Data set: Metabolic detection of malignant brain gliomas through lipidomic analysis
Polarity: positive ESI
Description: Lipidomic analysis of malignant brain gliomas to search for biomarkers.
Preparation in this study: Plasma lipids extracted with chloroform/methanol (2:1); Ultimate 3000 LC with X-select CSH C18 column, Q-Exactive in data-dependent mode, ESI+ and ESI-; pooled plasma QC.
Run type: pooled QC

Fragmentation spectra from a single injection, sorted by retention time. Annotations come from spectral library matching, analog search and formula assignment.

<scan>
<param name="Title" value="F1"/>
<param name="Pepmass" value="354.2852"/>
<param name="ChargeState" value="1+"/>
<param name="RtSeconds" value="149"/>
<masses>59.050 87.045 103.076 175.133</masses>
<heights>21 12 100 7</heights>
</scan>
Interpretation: Likely formula C17H36O6 ([M+NH4]+, ion C17H40NO6+). Likely class: Organooxygen compounds.
Peak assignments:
  175.133 C9H19O3+ (C8H21NO3 lost)
  103.076 C5H11O2+
  87.045 C4H7O2+
  59.050 C3H7O+
Possible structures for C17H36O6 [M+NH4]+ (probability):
  CCCCOCCOCCOCOCCOCCOCCCC 0.42
  other 0.58

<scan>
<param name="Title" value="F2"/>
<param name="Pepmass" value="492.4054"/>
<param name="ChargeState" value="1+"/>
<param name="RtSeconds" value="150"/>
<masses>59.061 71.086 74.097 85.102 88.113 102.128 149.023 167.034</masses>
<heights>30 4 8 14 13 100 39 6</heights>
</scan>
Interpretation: The ion is C30H54NO4+. Likely class: Benzene and substituted derivatives.
Peak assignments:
  167.034 C8H7O4+
  149.023 C8H5O3+
  85.102 C6H13+
  71.086 C5H11+

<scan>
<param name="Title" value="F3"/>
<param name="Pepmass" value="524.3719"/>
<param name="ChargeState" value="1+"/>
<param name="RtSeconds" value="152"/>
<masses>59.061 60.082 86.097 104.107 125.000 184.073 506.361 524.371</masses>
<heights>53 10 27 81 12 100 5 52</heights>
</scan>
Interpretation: Lipid: LPC 18:0 (C26H54NO7P, [M+H]+).
Peak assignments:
  524.371 C26H55NO7P+ (precursor)
  506.361 C26H53NO6P+ (H2O lost)
  184.073 C5H15NO4P+
  125.000 C2H6O4P+
  104.107 C5H14NO+
  86.097 C5H12N+
  60.082 C3H10N+

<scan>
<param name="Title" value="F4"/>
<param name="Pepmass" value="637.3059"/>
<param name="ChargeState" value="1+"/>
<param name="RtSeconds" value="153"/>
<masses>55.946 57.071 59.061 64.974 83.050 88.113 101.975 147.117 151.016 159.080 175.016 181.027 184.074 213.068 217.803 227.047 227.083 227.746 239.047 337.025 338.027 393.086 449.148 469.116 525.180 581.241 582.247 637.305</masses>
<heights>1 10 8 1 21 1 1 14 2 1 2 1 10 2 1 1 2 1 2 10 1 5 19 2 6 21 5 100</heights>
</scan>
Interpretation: No confident match or formula.

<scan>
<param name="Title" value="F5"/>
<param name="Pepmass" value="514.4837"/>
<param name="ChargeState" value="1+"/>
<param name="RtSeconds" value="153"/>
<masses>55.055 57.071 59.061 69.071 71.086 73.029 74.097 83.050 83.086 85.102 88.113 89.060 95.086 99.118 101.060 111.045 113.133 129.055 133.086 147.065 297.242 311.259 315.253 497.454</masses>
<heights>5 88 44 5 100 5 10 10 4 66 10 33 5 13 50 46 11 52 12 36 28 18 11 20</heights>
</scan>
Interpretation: Likely formula C31H60O4 ([M+NH4]+, ion C31H64NO4+). Likely class: Fatty Acyls.
Peak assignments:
  315.253 C18H35O4+ (C13H29N lost)
  147.065 C6H11O4+
  129.055 C6H9O3+
  113.133 C8H17+
  111.045 C6H7O2+
  101.060 C5H9O2+
  99.118 C7H15+
  95.086 C7H11+
  85.102 C6H13+
  83.086 C6H11+
  83.050 C5H7O+
  73.029 C3H5O2+
  71.086 C5H11+
  69.071 C5H9+
  57.071 C4H9+
  55.055 C4H7+
Possible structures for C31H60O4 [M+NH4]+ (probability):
  1-O-dodecyl 6-O-tridecyl hexanedioate, CCCCCCCCCCCCCOC(=O)CCCCC(=O)OCCCCCCCCCCCC 0.11
  CC(C)CCCCCCCCCCOC(=O)CCCCC(=O)OCCCCCCCCCC(C)C (in silico) 0.04
  other 0.85

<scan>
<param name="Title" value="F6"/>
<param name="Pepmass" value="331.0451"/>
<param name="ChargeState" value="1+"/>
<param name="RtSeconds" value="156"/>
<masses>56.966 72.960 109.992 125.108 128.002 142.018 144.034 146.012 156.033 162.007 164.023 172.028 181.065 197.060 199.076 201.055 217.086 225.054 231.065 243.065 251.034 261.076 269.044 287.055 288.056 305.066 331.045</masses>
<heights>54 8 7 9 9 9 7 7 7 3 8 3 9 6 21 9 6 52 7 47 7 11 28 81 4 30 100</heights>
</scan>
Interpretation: Unassigned.

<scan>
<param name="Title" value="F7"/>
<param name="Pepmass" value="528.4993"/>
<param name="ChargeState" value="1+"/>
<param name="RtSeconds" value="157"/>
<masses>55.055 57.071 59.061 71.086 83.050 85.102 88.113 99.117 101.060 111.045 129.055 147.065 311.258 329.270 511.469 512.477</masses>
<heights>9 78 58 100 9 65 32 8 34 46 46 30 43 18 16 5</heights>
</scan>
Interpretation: The ion is C32H66NO4+. Likely class: Fatty Acyls.
Peak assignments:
  329.270 C19H37O4+ (C13H29N lost)
  147.065 C6H11O4+
  129.055 C6H9O3+
  111.045 C6H7O2+
  101.060 C5H9O2+
  99.117 C7H15+
  85.102 C6H13+
  83.050 C5H7O+
  71.086 C5H11+
  57.071 C4H9+
  55.055 C4H7+

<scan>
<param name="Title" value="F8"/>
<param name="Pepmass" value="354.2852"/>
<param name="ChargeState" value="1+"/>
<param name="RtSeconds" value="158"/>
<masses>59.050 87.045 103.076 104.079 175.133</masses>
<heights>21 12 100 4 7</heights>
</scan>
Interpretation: Likely formula C17H36O6 ([M+NH4]+, ion C17H40NO6+). Likely class: Organooxygen compounds.
Peak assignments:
  175.133 C9H19O3+ (C8H21NO3 lost)
  103.076 C5H11O2+
  87.045 C4H7O2+
  59.050 C3H7O+
Possible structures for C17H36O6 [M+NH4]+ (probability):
  CCCCOCCOCCOCOCCOCCOCCCC 0.42
  other 0.58

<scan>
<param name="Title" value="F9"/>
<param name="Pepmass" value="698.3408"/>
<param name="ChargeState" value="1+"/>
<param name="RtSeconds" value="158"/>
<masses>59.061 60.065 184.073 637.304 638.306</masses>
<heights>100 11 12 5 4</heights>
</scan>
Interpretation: No confident match or formula.

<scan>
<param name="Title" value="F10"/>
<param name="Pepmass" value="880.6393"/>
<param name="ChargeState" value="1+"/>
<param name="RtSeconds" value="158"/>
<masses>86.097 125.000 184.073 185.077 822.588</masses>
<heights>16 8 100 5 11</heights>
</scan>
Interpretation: Unknown.

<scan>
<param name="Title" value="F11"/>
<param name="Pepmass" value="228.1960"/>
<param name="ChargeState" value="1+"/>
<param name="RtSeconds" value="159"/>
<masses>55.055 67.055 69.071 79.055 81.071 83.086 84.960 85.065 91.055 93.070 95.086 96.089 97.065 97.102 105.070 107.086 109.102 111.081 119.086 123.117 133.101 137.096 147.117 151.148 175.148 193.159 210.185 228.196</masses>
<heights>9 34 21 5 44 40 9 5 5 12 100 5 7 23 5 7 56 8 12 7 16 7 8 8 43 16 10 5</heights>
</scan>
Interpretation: The ion is C13H26NO2+. Likely class: Fatty Acyls.
Peak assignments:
  228.196 C13H26NO2+ (precursor)
  210.185 C13H24NO+ (H2O lost)
  193.159 C13H21O+ (H2O + NH3 lost)
  175.148 C13H19+ (2 H2O + NH3 lost)
  151.148 C11H19+ (C2H7NO2 lost)
  147.117 C11H15+ (C2H11NO2 lost)
  133.101 C10H13+ (C3H13NO2 lost)
  123.117 C9H15+ (C4H11NO2 lost)
  119.086 C9H11+ (C4H15NO2 lost)
  111.081 C7H11O+ (C6H15NO lost)
  109.102 C8H13+ (C5H13NO2 lost)
  107.086 C8H11+ (C5H15NO2 lost)
  105.070 C8H9+ (C5H17NO2 lost)
  97.102 C7H13+ (C6H13NO2 lost)
  97.065 C6H9O+ (C7H17NO lost)
  95.086 C7H11+ (C6H15NO2 lost)
  93.070 C7H9+ (C6H17NO2 lost)
  91.055 C7H7+ (C6H19NO2 lost)
  85.065 C5H9O+ (C8H17NO lost)
  83.086 C6H11+ (C7H15NO2 lost)
  81.071 C6H9+ (C7H17NO2 lost)
  79.055 C6H7+ (C7H19NO2 lost)
  69.071 C5H9+ (C8H17NO2 lost)
  67.055 C5H7+ (C8H19NO2 lost)
  55.055 C4H7+ (C9H19NO2 lost)

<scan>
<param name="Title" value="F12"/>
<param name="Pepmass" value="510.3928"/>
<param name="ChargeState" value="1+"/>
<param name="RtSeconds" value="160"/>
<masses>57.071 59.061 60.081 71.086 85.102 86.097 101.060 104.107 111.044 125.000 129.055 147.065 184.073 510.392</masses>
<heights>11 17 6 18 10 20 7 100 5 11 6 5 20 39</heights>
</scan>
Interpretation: C26H56NO6P, [M+H]+: LPC O-18:0 or an isomer (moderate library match). Class: ether lysophosphatidylcholine.
Peak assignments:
  510.392 C26H57NO6P+ (precursor)
  184.073 C5H15NO4P+
  125.000 C2H6O4P+
  104.107 C5H14NO+
  86.097 C5H12N+
  85.102 C6H13+
  71.086 C5H11+
  60.081 C3H10N+
  57.071 C4H9+

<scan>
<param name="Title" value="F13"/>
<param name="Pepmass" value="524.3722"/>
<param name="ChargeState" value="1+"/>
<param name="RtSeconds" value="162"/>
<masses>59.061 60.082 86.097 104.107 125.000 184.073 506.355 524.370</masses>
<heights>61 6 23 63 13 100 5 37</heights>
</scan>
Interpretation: Fragments are those of a lysophosphatidylcholine. Mass fits LPC 18:0, C26H54NO7P, as [M+H]+.
Peak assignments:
  524.370 C26H55NO7P+ (precursor)
  184.073 C5H15NO4P+
  125.000 C2H6O4P+
  104.107 C5H14NO+
  86.097 C5H12N+
  60.082 C3H10N+

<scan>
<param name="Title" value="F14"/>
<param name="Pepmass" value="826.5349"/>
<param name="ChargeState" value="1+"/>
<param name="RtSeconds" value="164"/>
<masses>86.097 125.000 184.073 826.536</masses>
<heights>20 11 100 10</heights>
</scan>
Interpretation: Lipid: PC 40:10 (C48H76NO8P, [M+H]+).
Peak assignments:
  826.536 C48H77NO8P+ (precursor)
  184.073 C5H15NO4P+
  125.000 C2H6O4P+
  86.097 C5H12N+

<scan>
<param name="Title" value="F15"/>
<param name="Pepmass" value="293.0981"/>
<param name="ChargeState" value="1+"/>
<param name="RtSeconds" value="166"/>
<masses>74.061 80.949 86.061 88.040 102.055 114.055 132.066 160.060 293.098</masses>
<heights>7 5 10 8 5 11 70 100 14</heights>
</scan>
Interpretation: EDTA, C10H16N2O8, [M+H]+, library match (level 2). SMILES O=C(O)CN(CCN(CC(=O)O)CC(=O)O)CC(=O)O. Belongs to Carboxylic acids and derivatives.
Peak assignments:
  293.098 C10H17N2O8+ (precursor)
  160.060 C6H10NO4+ (piece *CCN(CC(=O)O)CC(=O)O)
  132.066 C5H10NO3+ (C5H7NO5 lost)
  114.055 C5H8NO2+ (C5H9NO6 lost)
  102.055 C4H8NO2+ (C6H9NO6 lost)
  88.040 C3H6NO2+
  86.061 C4H8NO+
  74.061 C3H8NO+

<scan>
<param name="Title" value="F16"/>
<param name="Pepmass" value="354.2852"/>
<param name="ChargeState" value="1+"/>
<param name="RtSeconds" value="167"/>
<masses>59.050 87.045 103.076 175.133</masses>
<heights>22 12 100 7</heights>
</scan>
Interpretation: Likely formula C17H36O6 ([M+NH4]+, ion C17H40NO6+). Likely class: Organooxygen compounds.
Peak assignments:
  175.133 C9H19O3+ (C8H21NO3 lost)
  103.076 C5H11O2+
  87.045 C4H7O2+
  59.050 C3H7O+
Possible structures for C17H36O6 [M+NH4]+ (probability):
  CCCCOCCOCCOCOCCOCCOCCCC 0.42
  other 0.58

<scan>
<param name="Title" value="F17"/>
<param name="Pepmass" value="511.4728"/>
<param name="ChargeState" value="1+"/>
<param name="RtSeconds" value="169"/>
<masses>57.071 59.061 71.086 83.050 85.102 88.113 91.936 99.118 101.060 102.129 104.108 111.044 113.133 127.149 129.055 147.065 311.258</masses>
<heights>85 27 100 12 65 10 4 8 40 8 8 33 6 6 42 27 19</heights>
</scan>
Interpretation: The ion is C32H63O4+. Likely class: Fatty Acyls.
Peak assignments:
  311.258 C19H35O3+
  147.065 C6H11O4+
  129.055 C6H9O3+
  127.149 C9H19+
  113.133 C8H17+
  111.044 C6H7O2+
  101.060 C5H9O2+
  99.118 C7H15+
  85.102 C6H13+
  83.050 C5H7O+
  71.086 C5H11+
  57.071 C4H9+

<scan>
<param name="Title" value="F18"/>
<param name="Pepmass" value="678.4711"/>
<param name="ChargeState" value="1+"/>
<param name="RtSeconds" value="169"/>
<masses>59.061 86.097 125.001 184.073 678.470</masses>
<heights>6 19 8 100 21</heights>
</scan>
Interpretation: The ion is C35H69NO9P+. Likely class: Glycerophospholipids.
Peak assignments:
  678.470 C35H69NO9P+ (precursor)
  184.073 C5H15NO4P+
  125.001 C2H6O4P+
  86.097 C5H12N+

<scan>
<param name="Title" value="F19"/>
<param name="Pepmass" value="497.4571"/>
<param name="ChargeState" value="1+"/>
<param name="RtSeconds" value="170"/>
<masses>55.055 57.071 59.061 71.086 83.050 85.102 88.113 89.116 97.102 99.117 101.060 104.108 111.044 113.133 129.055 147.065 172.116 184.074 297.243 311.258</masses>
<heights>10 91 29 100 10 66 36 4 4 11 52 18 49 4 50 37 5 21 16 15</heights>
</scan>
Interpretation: The ion is C31H61O4+. Likely class: Fatty Acyls.
Peak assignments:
  311.258 C19H35O3+ (C12H26O lost)
  297.243 C18H33O3+
  147.065 C6H11O4+
  129.055 C6H9O3+
  113.133 C8H17+
  111.044 C6H7O2+
  101.060 C5H9O2+
  99.117 C7H15+
  97.102 C7H13+
  85.102 C6H13+
  83.050 C5H7O+
  71.086 C5H11+
  57.071 C4H9+
  55.055 C4H7+

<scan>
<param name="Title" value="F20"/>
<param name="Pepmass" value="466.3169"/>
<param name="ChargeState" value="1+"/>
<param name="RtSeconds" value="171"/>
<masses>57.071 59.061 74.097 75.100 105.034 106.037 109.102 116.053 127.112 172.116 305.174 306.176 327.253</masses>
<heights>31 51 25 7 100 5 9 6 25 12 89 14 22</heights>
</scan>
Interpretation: The ion is C26H44NO6+. Likely class: Benzene and substituted derivatives.
Peak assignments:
  327.253 C19H35O4+ (C7H9NO2 lost)
  305.174 C18H25O4+ (C8H19NO2 lost)
  127.112 C8H15O+
  109.102 C8H13+
  105.034 C7H5O+
  57.071 C4H9+

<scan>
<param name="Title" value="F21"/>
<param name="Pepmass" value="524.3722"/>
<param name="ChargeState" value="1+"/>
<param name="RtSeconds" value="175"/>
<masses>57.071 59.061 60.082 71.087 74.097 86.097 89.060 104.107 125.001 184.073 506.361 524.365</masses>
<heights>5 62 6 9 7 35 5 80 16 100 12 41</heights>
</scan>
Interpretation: lysophosphatidylcholine; LPC 18:0; C26H54NO7P; [M+H]+.
Peak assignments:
  506.361 C26H53NO6P+ (H2O lost)
  184.073 C5H15NO4P+
  125.001 C2H6O4P+
  104.107 C5H14NO+
  86.097 C5H12N+
  74.097 C4H12N+
  71.087 C5H11+
  60.082 C3H10N+
  57.071 C4H9+

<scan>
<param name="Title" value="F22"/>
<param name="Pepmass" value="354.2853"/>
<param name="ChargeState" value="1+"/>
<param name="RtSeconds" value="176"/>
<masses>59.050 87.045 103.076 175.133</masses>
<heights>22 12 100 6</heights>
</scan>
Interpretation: Likely formula C17H36O6 ([M+NH4]+, ion C17H40NO6+). Likely class: Organooxygen compounds.
Peak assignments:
  175.133 C9H19O3+ (C8H21NO3 lost)
  103.076 C5H11O2+
  87.045 C4H7O2+
  59.050 C3H7O+
Possible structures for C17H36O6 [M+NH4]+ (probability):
  CCCCOCCOCCOCOCCOCCOCCCC 0.42
  other 0.58
